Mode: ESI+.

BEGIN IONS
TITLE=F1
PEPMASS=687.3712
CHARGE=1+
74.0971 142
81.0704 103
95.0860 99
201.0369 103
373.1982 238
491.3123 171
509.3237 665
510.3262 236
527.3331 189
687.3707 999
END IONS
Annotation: C36H56NaO11+; most likely C36H56O11 as [M+Na]+. No structure assigned. Estimated probability 0.96. RT = 490 s.
Peak formulas, by exact mass: m/z 687.3707 precursor; m/z 509.3237 C30H46NaO5+; m/z 491.3123 C30H44NaO4+; m/z 373.1982 C20H30NaO5+; m/z 201.0369 C6H10NaO6+; m/z 95.0860 C7H11+; m/z 81.0704 C6H9+

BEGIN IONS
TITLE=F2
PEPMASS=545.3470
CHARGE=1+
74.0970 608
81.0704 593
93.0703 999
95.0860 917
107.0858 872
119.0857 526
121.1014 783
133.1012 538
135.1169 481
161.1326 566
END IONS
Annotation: Composition C32H49O7+; not identified further. Estimated probability 0.93. RT = 490 s.
Peak formulas, by exact mass: m/z 161.1326 C12H17+; m/z 119.0857 C9H11+; m/z 107.0858 C8H11+; m/z 95.0860 C7H11+; m/z 93.0703 C7H9+; m/z 81.0704 C6H9+

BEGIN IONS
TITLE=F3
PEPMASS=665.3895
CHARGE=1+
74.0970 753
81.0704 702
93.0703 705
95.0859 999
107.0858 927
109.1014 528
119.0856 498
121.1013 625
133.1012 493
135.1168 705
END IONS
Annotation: Composition C36H57O11+; not identified further. Estimated probability 1.00. RT = 490 s.
Peak formulas, by exact mass: m/z 119.0856 C9H11+; m/z 109.1014 C8H13+; m/z 107.0858 C8H11+; m/z 95.0859 C7H11+; m/z 93.0703 C7H9+; m/z 81.0704 C6H9+

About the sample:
Source given for the study: environmental samples
Acquired on: Q Exactive HF
Preparation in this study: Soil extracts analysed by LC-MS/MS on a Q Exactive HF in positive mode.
Sample metadata: method: positive mode LC-MS/MS, Q Exactive HF; material: forest soil; setting: forest
Data set: Tuebingen Forest Soil Meta-Metabolome
Repository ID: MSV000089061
